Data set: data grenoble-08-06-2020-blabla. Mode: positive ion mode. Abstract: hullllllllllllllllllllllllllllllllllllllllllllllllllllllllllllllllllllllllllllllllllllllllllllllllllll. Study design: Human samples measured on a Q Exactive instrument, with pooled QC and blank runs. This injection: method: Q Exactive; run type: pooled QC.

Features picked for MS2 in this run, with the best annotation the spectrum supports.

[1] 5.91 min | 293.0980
160.0605 | 100.0 (C6H10NO4+ from *CCN(CC(=O)O)CC(=O)O)
132.0657 | 72.2 (C5H10NO3+ (loss of C5H7NO5))
293.0979 | 45.0 (precursor)
86.0607 | 15.6 (C4H8NO+)
114.0554 | 14.7 (C5H8NO2+ (loss of C5H9NO6))
74.0609 | 9.8 (C3H8NO+)
88.0400 | 9.2 (C3H6NO2+)
60.0451 | 5.7 (C2H6NO+)
56.0503 | 5.0 (C3H6N+)
102.0554 | 4.4 (C4H8NO2+ (loss of C6H9NO6))
ID: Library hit: EDTA; C10H16N2O8; [M+H]+; O=C(O)CN(CCN(CC(=O)O)CC(=O)O)CC(=O)O. (Carboxylic acids and derivatives)

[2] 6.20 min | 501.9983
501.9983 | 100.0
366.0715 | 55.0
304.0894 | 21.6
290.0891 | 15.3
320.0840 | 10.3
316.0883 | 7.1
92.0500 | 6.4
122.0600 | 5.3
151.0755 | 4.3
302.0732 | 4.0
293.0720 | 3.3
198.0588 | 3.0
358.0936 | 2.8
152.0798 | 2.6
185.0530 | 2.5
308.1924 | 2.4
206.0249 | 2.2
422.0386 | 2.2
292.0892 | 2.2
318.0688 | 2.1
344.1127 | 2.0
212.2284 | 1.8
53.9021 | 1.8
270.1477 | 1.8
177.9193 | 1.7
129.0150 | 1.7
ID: No confident match or formula.

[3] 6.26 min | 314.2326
85.0290 | 100.0 (C4H5O2+)
314.2321 | 74.0 (precursor)
60.0817 | 11.9 (C3H10N+)
69.0706 | 4.3 (C5H9+)
255.1590 | 3.2
ID: acylcarnitine; CAR 10:1; C17H31NO4; [M+H]+.

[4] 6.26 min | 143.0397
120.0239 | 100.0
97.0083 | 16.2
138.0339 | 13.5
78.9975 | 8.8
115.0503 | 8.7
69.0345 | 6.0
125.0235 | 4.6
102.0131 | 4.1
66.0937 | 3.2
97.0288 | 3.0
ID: Unassigned.

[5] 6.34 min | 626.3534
432.3102 | 100.0
450.3221 | 68.4 (C26H44NO5+ (loss of C6H8O6))
414.3003 | 50.1 (C26H40NO3+)
76.0401 | 23.4 (C2H6NO2+)
201.1636 | 22.5 (C15H21+)
339.2686 | 20.4 (C24H35O+)
321.2594 | 20.0 (C24H33+)
133.1014 | 14.2 (C10H13+)
215.1797 | 13.5 (C16H23+)
81.0705 | 13.5 (C6H9+)
590.3326 | 13.0 (C32H48NO9+ (loss of 2 H2O))
147.1170 | 11.9 (C11H15+)
107.0860 | 11.8 (C8H11+)
175.1484 | 11.4 (C13H19+)
158.0816 | 10.9 (C7H12NO3+)
95.0861 | 10.8 (C7H11+)
145.1015 | 9.5 (C11H13+)
119.0858 | 8.9 (C9H11+)
149.1328 | 8.6 (C11H17+)
109.1014 | 8.0 (C8H13+)
105.0702 | 8.0 (C8H9+)
135.1170 | 7.9 (C10H15+)
626.3447 | 7.0
85.0655 | 6.3 (C5H9O+)
161.1322 | 6.2 (C12H17+)
93.0705 | 5.9 (C7H9+)
159.1172 | 5.6 (C12H15+)
177.1279 | 5.5 (C12H17O+)
608.3415 | 5.2
69.0907 | 5.1
91.0549 | 4.9 (C7H7+)
185.1329 | 4.8 (C14H17+)
229.1609 | 4.8
189.1275 | 4.5 (C13H17O+)
131.1642 | 4.5
254.2017 | 4.4
ID: Ion formula C32H52NO11+; adduct and structure open. Likely class: Steroids and steroid derivatives. Estimated probability 0.97.
